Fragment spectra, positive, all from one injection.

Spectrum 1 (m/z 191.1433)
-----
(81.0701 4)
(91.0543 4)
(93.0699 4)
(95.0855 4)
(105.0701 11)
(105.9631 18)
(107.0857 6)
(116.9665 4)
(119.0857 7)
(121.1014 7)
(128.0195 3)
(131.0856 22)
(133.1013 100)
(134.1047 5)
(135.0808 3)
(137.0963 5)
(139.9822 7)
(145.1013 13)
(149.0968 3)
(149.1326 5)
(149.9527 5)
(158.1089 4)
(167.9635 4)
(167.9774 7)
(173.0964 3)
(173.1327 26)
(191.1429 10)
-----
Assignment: Composition C13H19O+; not identified further. (p = 1.00). RT = 3.3 min.
Peaks:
  191.1429 precursor
  173.1327 C13H17+
  149.1326 C11H17+
  145.1013 C11H13+
  137.0963 C9H13O+
  131.0856 C10H11+
  119.0857 C9H11+
  107.0857 C8H11+
  105.0701 C8H9+
  95.0855 C7H11+
  81.0701 C6H9+

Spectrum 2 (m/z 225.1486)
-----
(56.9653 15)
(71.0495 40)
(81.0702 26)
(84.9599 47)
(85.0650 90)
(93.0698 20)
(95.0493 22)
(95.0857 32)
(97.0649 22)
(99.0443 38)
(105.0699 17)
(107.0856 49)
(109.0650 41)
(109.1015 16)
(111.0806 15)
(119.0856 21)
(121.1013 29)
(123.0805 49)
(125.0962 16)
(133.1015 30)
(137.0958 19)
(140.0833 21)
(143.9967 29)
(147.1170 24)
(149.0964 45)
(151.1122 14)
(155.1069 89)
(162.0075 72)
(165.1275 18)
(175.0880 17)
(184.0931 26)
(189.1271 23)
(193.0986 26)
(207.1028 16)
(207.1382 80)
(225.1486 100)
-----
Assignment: Composition C13H21O3+; not identified further. (p = 1.00). RT = 3.3 min.
Peaks:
  225.1486 precursor
  207.1382 C13H19O2+
  189.1271 C13H17O+
  165.1275 C11H17O+
  155.1069 C9H15O2+
  151.1122 C10H15O+
  149.0964 C10H13O+
  147.1170 C11H15+
  137.0958 C9H13O+
  119.0856 C9H11+
  111.0806 C7H11O+
  109.1015 C8H13+
  109.0650 C7H9O+
  107.0856 C8H11+
  105.0699 C8H9+
  99.0443 C5H7O2+
  97.0649 C6H9O+
  95.0857 C7H11+
  95.0493 C6H7O+
  93.0698 C7H9+
  85.0650 C5H9O+
  81.0702 C6H9+
  71.0495 C4H7O+

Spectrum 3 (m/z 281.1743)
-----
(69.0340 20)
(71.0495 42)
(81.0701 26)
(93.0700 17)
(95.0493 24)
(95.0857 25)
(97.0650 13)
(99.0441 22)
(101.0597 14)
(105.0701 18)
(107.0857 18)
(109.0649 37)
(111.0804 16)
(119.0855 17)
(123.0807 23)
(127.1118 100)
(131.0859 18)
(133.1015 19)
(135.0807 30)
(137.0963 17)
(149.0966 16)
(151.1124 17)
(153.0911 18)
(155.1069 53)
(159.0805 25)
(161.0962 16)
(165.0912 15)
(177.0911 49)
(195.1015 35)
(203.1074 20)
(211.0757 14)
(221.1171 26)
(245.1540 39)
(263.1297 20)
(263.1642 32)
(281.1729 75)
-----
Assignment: Composition C16H25O4+; not identified further. (p = 0.99). RT = 3.3 min.
Peaks:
  281.1729 precursor
  263.1642 C16H23O3+
  245.1540 C16H21O2+
  221.1171 C13H17O3+
  203.1074 C13H15O2+
  195.1015 C11H15O3+
  177.0911 C11H13O2+
  165.0912 C10H13O2+
  161.0962 C11H13O+
  155.1069 C9H15O2+
  153.0911 C9H13O2+
  151.1124 C10H15O+
  149.0966 C10H13O+
  137.0963 C9H13O+
  135.0807 C9H11O+
  131.0859 C10H11+
  127.1118 C8H15O+
  119.0855 C9H11+
  111.0804 C7H11O+
  109.0649 C7H9O+
  107.0857 C8H11+
  105.0701 C8H9+
  101.0597 C5H9O2+
  99.0441 C5H7O2+
  97.0650 C6H9O+
  95.0857 C7H11+
  95.0493 C6H7O+
  93.0700 C7H9+
  81.0701 C6H9+
  71.0495 C4H7O+
  69.0340 C4H5O+

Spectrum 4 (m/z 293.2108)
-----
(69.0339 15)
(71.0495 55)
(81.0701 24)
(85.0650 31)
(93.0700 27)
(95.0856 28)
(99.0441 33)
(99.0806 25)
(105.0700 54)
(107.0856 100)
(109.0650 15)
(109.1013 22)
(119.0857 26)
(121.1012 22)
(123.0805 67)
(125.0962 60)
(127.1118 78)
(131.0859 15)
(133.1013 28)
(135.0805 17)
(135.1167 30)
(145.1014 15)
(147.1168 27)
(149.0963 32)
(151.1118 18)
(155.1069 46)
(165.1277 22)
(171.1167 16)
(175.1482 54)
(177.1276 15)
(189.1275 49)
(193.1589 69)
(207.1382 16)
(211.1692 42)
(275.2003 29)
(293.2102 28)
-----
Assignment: Composition C18H29O3+; not identified further. (p = 1.00). RT = 3.3 min.
Peaks:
  293.2102 precursor
  275.2003 C18H27O2+
  211.1692 C13H23O2+
  207.1382 C13H19O2+
  193.1589 C13H21O+
  189.1275 C13H17O+
  177.1276 C12H17O+
  175.1482 C13H19+
  165.1277 C11H17O+
  155.1069 C9H15O2+
  151.1118 C10H15O+
  149.0963 C10H13O+
  147.1168 C11H15+
  145.1014 C11H13+
  135.1167 C10H15+
  135.0805 C9H11O+
  131.0859 C10H11+
  127.1118 C8H15O+
  119.0857 C9H11+
  109.1013 C8H13+
  109.0650 C7H9O+
  107.0856 C8H11+
  105.0700 C8H9+
  99.0806 C6H11O+
  99.0441 C5H7O2+
  95.0856 C7H11+
  93.0700 C7H9+
  85.0650 C5H9O+
  81.0701 C6H9+
  71.0495 C4H7O+
  69.0339 C4H5O+

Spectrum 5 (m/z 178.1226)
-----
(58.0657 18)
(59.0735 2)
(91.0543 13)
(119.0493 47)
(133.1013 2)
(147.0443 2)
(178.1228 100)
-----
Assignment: Composition C11H16NO+; not identified further. (p = 1.00). RT = 3.4 min.
Candidates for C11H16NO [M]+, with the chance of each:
  (2-formylphenyl)methyl-trimethylazanium, C[N+](C)(C)Cc1ccccc1C=O (16%)
  trimethyl(phenacyl)azanium, C[N+](C)(C)CC(=O)c1ccccc1 (9%)
  (3-formylphenyl)methyl-trimethylazanium, C[N+](C)(C)Cc1cccc(C=O)c1 (6%)
  none of these (69%)
Peaks:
  178.1228 precursor
  119.0493 C8H7O+
  91.0543 C7H7+
  58.0657 C3H8N+

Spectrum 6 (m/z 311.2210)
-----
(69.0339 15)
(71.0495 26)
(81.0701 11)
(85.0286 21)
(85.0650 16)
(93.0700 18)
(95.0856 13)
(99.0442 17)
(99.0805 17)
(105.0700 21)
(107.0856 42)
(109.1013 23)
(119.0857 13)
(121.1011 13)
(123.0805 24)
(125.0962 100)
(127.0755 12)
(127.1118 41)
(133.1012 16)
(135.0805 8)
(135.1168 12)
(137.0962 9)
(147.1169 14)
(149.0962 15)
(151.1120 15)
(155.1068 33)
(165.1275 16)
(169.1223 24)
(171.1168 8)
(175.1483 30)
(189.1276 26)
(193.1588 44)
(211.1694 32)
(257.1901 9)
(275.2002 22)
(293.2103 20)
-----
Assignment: Composition C18H31O4+; not identified further. (p = 1.00). RT = 3.4 min.
Peaks:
  293.2103 C18H29O3+
  275.2002 C18H27O2+
  257.1901 C18H25O+
  211.1694 C13H23O2+
  193.1588 C13H21O+
  175.1483 C13H19+
  171.1168 C13H15+
  169.1223 C10H17O2+
  165.1275 C11H17O+
  155.1068 C9H15O2+
  151.1120 C10H15O+
  149.0962 C10H13O+
  147.1169 C11H15+
  137.0962 C9H13O+
  135.1168 C10H15+
  135.0805 C9H11O+
  127.1118 C8H15O+
  127.0755 C7H11O2+
  119.0857 C9H11+
  109.1013 C8H13+
  107.0856 C8H11+
  105.0700 C8H9+
  99.0805 C6H11O+
  99.0442 C5H7O2+
  95.0856 C7H11+
  93.0700 C7H9+
  85.0650 C5H9O+
  85.0286 C4H5O2+
  81.0701 C6H9+
  71.0495 C4H7O+
  69.0339 C4H5O+

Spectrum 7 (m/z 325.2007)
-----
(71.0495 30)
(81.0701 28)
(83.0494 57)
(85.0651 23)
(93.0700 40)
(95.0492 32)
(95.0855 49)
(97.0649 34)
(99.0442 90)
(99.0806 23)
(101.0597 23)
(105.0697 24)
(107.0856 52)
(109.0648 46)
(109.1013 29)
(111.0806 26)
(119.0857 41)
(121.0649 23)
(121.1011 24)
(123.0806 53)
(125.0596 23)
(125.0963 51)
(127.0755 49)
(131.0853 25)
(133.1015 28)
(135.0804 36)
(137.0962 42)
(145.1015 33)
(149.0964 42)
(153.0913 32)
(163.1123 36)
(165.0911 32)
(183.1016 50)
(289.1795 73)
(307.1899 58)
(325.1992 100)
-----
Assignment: Composition C18H29O5+; not identified further. (p = 0.96). RT = 3.4 min.
Peaks:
  325.1992 precursor
  307.1899 C18H27O4+
  289.1795 C18H25O3+
  183.1016 C10H15O3+
  165.0911 C10H13O2+
  163.1123 C11H15O+
  153.0913 C9H13O2+
  149.0964 C10H13O+
  145.1015 C11H13+
  137.0962 C9H13O+
  135.0804 C9H11O+
  131.0853 C10H11+
  127.0755 C7H11O2+
  125.0596 C7H9O2+
  121.0649 C8H9O+
  119.0857 C9H11+
  111.0806 C7H11O+
  109.1013 C8H13+
  109.0648 C7H9O+
  107.0856 C8H11+
  105.0697 C8H9+
  101.0597 C5H9O2+
  99.0806 C6H11O+
  99.0442 C5H7O2+
  97.0649 C6H9O+
  95.0855 C7H11+
  95.0492 C6H7O+
  93.0700 C7H9+
  85.0651 C5H9O+
  83.0494 C5H7O+
  81.0701 C6H9+
  71.0495 C4H7O+

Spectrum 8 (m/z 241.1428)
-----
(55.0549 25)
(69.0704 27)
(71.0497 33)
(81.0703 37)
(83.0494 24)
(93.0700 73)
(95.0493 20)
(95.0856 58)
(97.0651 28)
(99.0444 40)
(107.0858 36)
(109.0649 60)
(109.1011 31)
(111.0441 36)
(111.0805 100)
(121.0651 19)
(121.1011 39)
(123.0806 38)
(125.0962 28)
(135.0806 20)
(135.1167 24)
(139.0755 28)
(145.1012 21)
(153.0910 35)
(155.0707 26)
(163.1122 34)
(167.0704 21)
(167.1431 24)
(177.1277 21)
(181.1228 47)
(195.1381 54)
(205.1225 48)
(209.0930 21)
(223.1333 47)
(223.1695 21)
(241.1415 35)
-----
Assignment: Composition C13H21O4+; not identified further. (p = 0.98). RT = 3.4 min.
Peaks:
  241.1415 precursor
  223.1333 C13H19O3+
  205.1225 C13H17O2+
  195.1381 C12H19O2+
  181.1228 C11H17O2+
  177.1277 C12H17O+
  167.1431 C11H19O+
  167.0704 C9H11O3+
  163.1122 C11H15O+
  155.0707 C8H11O3+
  153.0910 C9H13O2+
  145.1012 C11H13+
  139.0755 C8H11O2+
  135.1167 C10H15+
  135.0806 C9H11O+
  121.0651 C8H9O+
  111.0805 C7H11O+
  111.0441 C6H7O2+
  109.1011 C8H13+
  109.0649 C7H9O+
  107.0858 C8H11+
  99.0444 C5H7O2+
  97.0651 C6H9O+
  95.0856 C7H11+
  95.0493 C6H7O+
  93.0700 C7H9+
  83.0494 C5H7O+
  81.0703 C6H9+
  71.0497 C4H7O+
  69.0704 C5H9+
  55.0549 C4H7+

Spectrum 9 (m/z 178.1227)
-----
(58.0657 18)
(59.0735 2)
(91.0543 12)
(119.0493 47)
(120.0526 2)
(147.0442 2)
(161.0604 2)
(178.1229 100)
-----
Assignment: Composition C11H16NO+; not identified further. Class: Benzene and substituted derivatives. (p = 1.00). RT = 3.6 min.
Candidates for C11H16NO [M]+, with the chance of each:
  (3-formylphenyl)methyl-trimethylazanium, C[N+](C)(C)Cc1cccc(C=O)c1 (31%)
  (2-formylphenyl)methyl-trimethylazanium, C[N+](C)(C)Cc1ccccc1C=O (27%)
  trimethyl(phenacyl)azanium, C[N+](C)(C)CC(=O)c1ccccc1 (16%)
  (4-formylphenyl)methyl-trimethylazanium, C[N+](C)(C)Cc1ccc(C=O)cc1 (4%)
  none of these (22%)
Peaks:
  178.1229 precursor
  119.0493 C8H7O+
  91.0543 C7H7+
  58.0657 C3H8N+

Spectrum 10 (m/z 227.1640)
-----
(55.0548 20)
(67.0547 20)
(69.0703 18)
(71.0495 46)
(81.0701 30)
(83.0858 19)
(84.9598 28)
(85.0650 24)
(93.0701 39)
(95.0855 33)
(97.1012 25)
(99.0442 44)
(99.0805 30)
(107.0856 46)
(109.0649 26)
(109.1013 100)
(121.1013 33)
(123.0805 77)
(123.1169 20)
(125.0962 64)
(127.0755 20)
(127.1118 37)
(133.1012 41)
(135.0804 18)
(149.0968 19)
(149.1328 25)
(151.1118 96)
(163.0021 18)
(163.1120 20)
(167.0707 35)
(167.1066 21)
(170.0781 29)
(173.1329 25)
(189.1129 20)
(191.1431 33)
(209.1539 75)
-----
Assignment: Likely formula C13H22O3 ([M+H]+, ion C13H23O3+). (p = 0.86). RT = 3.6 min.
Candidates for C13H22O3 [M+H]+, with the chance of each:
  6,6-dimethyl-2,5,10-undecanetrione, CC(=O)CCCC(C)(C)C(=O)CCC(C)=O (19%)
  none of these (81%)
Peaks:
  209.1539 C13H21O2+
  191.1431 C13H19O+
  173.1329 C13H17+
  167.1066 C10H15O2+
  163.1120 C11H15O+
  151.1118 C10H15O+
  149.1328 C11H17+
  149.0968 C10H13O+
  127.1118 C8H15O+
  127.0755 C7H11O2+
  123.1169 C9H15+
  109.1013 C8H13+
  109.0649 C7H9O+
  107.0856 C8H11+
  99.0805 C6H11O+
  99.0442 C5H7O2+
  97.1012 C7H13+
  95.0855 C7H11+
  93.0701 C7H9+
  85.0650 C5H9O+
  83.0858 C6H11+
  81.0701 C6H9+
  71.0495 C4H7O+
  69.0703 C5H9+
  67.0547 C5H7+
  55.0548 C4H7+

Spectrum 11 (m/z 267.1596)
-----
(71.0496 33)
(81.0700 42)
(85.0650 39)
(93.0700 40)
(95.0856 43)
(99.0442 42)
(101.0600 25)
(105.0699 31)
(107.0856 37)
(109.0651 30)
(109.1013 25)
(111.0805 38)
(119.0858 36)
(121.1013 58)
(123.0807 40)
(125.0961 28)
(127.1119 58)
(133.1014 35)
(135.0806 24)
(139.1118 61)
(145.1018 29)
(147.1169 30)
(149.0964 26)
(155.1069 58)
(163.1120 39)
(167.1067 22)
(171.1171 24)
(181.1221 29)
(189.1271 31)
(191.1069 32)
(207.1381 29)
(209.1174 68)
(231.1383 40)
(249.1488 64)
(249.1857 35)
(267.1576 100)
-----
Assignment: Composition C15H23O4+; not identified further. (p = 1.00). RT = 3.6 min.
Peaks:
  267.1576 precursor
  249.1488 C15H21O3+
  231.1383 C15H19O2+
  209.1174 C12H17O3+
  207.1381 C13H19O2+
  191.1069 C12H15O2+
  189.1271 C13H17O+
  181.1221 C11H17O2+
  171.1171 C13H15+
  167.1067 C10H15O2+
  163.1120 C11H15O+
  155.1069 C9H15O2+
  149.0964 C10H13O+
  147.1169 C11H15+
  145.1018 C11H13+
  139.1118 C9H15O+
  135.0806 C9H11O+
  127.1119 C8H15O+
  119.0858 C9H11+
  111.0805 C7H11O+
  109.1013 C8H13+
  109.0651 C7H9O+
  107.0856 C8H11+
  105.0699 C8H9+
  101.0600 C5H9O2+
  99.0442 C5H7O2+
  95.0856 C7H11+
  93.0700 C7H9+
  85.0650 C5H9O+
  81.0700 C6H9+
  71.0496 C4H7O+

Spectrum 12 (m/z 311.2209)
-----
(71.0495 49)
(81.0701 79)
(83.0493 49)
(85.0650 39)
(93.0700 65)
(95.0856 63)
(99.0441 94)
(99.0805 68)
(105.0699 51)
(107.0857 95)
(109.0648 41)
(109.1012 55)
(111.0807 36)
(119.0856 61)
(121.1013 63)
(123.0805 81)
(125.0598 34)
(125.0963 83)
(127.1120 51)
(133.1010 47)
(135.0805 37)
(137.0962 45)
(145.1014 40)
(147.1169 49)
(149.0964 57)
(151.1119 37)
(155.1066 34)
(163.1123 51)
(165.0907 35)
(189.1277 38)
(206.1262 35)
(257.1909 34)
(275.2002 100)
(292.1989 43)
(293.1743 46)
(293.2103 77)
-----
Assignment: Composition C18H31O4+; not identified further. (p = 1.00). RT = 3.6 min.
Peaks:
  293.2103 C18H29O3+
  275.2002 C18H27O2+
  257.1909 C18H25O+
  165.0907 C10H13O2+
  163.1123 C11H15O+
  155.1066 C9H15O2+
  151.1119 C10H15O+
  149.0964 C10H13O+
  147.1169 C11H15+
  145.1014 C11H13+
  137.0962 C9H13O+
  135.0805 C9H11O+
  127.1120 C8H15O+
  125.0598 C7H9O2+
  119.0856 C9H11+
  111.0807 C7H11O+
  109.1012 C8H13+
  109.0648 C7H9O+
  107.0857 C8H11+
  105.0699 C8H9+
  99.0805 C6H11O+
  99.0441 C5H7O2+
  95.0856 C7H11+
  93.0700 C7H9+
  85.0650 C5H9O+
  83.0493 C5H7O+
  81.0701 C6H9+
  71.0495 C4H7O+

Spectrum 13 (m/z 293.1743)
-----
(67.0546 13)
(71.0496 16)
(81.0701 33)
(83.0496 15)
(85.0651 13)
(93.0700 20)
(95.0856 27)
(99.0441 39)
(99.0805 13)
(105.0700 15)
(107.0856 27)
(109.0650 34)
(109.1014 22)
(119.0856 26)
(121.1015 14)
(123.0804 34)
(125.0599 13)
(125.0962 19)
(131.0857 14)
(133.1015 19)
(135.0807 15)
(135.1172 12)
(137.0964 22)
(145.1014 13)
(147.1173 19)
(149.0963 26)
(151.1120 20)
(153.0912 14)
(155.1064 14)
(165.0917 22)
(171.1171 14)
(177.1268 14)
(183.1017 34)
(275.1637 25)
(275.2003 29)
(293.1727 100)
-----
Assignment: Composition C17H25O4+; not identified further. (p = 0.98). RT = 3.7 min.
Peaks:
  293.1727 precursor
  275.1637 C17H23O3+
  183.1017 C10H15O3+
  177.1268 C12H17O+
  171.1171 C13H15+
  165.0917 C10H13O2+
  155.1064 C9H15O2+
  153.0912 C9H13O2+
  151.1120 C10H15O+
  149.0963 C10H13O+
  147.1173 C11H15+
  145.1014 C11H13+
  137.0964 C9H13O+
  135.1172 C10H15+
  135.0807 C9H11O+
  131.0857 C10H11+
  125.0599 C7H9O2+
  119.0856 C9H11+
  109.1014 C8H13+
  109.0650 C7H9O+
  107.0856 C8H11+
  105.0700 C8H9+
  99.0805 C6H11O+
  99.0441 C5H7O2+
  95.0856 C7H11+
  93.0700 C7H9+
  85.0651 C5H9O+
  83.0496 C5H7O+
  81.0701 C6H9+
  71.0496 C4H7O+
  67.0546 C5H7+

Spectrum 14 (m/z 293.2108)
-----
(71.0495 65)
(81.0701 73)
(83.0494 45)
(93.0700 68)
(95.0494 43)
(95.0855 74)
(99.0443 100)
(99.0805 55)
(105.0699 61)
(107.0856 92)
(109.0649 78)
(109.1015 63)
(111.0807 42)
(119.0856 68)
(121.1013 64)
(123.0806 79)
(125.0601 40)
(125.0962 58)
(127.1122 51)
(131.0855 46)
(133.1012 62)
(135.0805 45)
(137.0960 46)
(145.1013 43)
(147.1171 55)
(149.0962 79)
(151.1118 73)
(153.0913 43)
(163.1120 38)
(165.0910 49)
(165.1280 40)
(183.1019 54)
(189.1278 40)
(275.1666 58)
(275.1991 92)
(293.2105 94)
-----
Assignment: Composition C18H29O3+; not identified further. Class: Fatty Acyls. (p = 1.00). RT = 3.7 min.
Peaks:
  293.2105 precursor
  275.1991 C18H27O2+
  189.1278 C13H17O+
  183.1019 C10H15O3+
  165.1280 C11H17O+
  165.0910 C10H13O2+
  163.1120 C11H15O+
  153.0913 C9H13O2+
  151.1118 C10H15O+
  149.0962 C10H13O+
  147.1171 C11H15+
  145.1013 C11H13+
  137.0960 C9H13O+
  135.0805 C9H11O+
  131.0855 C10H11+
  127.1122 C8H15O+
  125.0601 C7H9O2+
  119.0856 C9H11+
  111.0807 C7H11O+
  109.1015 C8H13+
  109.0649 C7H9O+
  107.0856 C8H11+
  105.0699 C8H9+
  99.0805 C6H11O+
  99.0443 C5H7O2+
  95.0855 C7H11+
  95.0494 C6H7O+
  93.0700 C7H9+
  83.0494 C5H7O+
  81.0701 C6H9+
  71.0495 C4H7O+

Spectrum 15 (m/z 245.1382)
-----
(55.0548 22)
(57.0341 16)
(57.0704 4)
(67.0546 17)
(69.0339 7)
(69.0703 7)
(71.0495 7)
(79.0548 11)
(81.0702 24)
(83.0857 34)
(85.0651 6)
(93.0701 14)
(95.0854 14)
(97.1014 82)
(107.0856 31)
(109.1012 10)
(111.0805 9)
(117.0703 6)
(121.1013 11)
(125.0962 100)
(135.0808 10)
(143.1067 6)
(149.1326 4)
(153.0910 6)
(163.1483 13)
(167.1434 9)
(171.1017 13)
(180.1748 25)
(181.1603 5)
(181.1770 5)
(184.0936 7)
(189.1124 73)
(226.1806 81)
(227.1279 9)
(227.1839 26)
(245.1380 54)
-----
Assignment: Composition C12H21O5+; not identified further. (p = 1.00). RT = 3.7 min.
Peaks:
  245.1380 precursor
  227.1279 C12H19O4+
  189.1124 C9H17O4+
  171.1017 C9H15O3+
  167.1434 C11H19O+
  153.0910 C9H13O2+
  143.1067 C8H15O2+
  135.0808 C9H11O+
  117.0703 C9H9+
  111.0805 C7H11O+
  109.1012 C8H13+
  107.0856 C8H11+
  97.1014 C7H13+
  95.0854 C7H11+
  93.0701 C7H9+
  85.0651 C5H9O+
  83.0857 C6H11+
  81.0702 C6H9+
  79.0548 C6H7+
  71.0495 C4H7O+
  69.0703 C5H9+
  69.0339 C4H5O+
  67.0546 C5H7+
  57.0704 C4H9+
  57.0341 C3H5O+
  55.0548 C4H7+

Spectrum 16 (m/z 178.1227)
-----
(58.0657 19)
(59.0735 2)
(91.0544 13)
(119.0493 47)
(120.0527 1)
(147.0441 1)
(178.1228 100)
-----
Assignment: Composition C11H16NO+; not identified further. Class: Benzene and substituted derivatives. (p = 1.00). RT = 3.7 min.
Candidates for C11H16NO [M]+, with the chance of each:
  (3-formylphenyl)methyl-trimethylazanium, C[N+](C)(C)Cc1cccc(C=O)c1 (31%)
  (2-formylphenyl)methyl-trimethylazanium, C[N+](C)(C)Cc1ccccc1C=O (27%)
  trimethyl(phenacyl)azanium, C[N+](C)(C)CC(=O)c1ccccc1 (16%)
  (4-formylphenyl)methyl-trimethylazanium, C[N+](C)(C)Cc1ccc(C=O)cc1 (4%)
  none of these (22%)
Peaks:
  178.1228 precursor
  119.0493 C8H7O+
  91.0544 C7H7+
  58.0657 C3H8N+

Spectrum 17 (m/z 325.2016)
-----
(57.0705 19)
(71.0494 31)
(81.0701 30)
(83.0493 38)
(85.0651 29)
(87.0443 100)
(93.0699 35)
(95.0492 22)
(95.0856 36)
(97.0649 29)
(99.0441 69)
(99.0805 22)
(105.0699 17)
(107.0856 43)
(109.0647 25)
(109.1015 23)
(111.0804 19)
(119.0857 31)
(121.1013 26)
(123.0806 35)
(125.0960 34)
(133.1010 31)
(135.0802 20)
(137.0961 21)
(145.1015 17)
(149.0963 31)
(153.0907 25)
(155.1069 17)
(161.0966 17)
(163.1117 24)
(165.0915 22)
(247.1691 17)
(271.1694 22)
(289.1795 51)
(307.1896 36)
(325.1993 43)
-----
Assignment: Likely formula C18H28O5 ([M+H]+, ion C18H29O5+). (p = 0.79). RT = 3.8 min.
Peaks:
  325.1993 precursor
  307.1896 C18H27O4+
  289.1795 C18H25O3+
  271.1694 C18H23O2+
  247.1691 C16H23O2+
  165.0915 C10H13O2+
  163.1117 C11H15O+
  161.0966 C11H13O+
  155.1069 C9H15O2+
  153.0907 C9H13O2+
  149.0963 C10H13O+
  145.1015 C11H13+
  137.0961 C9H13O+
  135.0802 C9H11O+
  119.0857 C9H11+
  111.0804 C7H11O+
  109.1015 C8H13+
  109.0647 C7H9O+
  107.0856 C8H11+
  105.0699 C8H9+
  99.0805 C6H11O+
  99.0441 C5H7O2+
  97.0649 C6H9O+
  95.0856 C7H11+
  95.0492 C6H7O+
  93.0699 C7H9+
  87.0443 C4H7O2+
  85.0651 C5H9O+
  83.0493 C5H7O+
  81.0701 C6H9+
  71.0494 C4H7O+
  57.0705 C4H9+

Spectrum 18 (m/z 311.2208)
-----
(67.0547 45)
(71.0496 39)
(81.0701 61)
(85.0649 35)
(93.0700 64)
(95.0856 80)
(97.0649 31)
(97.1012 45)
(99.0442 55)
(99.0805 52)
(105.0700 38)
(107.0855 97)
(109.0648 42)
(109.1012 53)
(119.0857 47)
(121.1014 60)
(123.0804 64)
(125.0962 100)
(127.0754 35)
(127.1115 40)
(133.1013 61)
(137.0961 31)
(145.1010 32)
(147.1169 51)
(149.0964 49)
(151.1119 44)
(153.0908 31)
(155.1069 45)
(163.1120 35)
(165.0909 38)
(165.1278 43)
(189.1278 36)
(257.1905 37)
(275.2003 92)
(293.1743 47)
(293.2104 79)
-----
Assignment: Composition C18H31O4+; not identified further. Class: Fatty Acyls. (p = 1.00). RT = 3.8 min.
Peaks:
  293.2104 C18H29O3+
  275.2003 C18H27O2+
  257.1905 C18H25O+
  165.1278 C11H17O+
  165.0909 C10H13O2+
  163.1120 C11H15O+
  155.1069 C9H15O2+
  153.0908 C9H13O2+
  151.1119 C10H15O+
  149.0964 C10H13O+
  147.1169 C11H15+
  145.1010 C11H13+
  137.0961 C9H13O+
  127.1115 C8H15O+
  127.0754 C7H11O2+
  119.0857 C9H11+
  109.1012 C8H13+
  109.0648 C7H9O+
  107.0855 C8H11+
  105.0700 C8H9+
  99.0805 C6H11O+
  99.0442 C5H7O2+
  97.1012 C7H13+
  97.0649 C6H9O+
  95.0856 C7H11+
  93.0700 C7H9+
  85.0649 C5H9O+
  81.0701 C6H9+
  71.0496 C4H7O+
  67.0547 C5H7+

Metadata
Organism or sample type: Homo sapiens
Acquired on: Q Exactive
Preparation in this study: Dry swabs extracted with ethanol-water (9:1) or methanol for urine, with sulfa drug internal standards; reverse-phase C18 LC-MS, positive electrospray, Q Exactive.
Extract: ethanol-water (9:1)
Method: C18 positive ESI, Q Exactive
Material: vagina
Clinical group: healthy
Study: Amerindians UrbanizationGradient
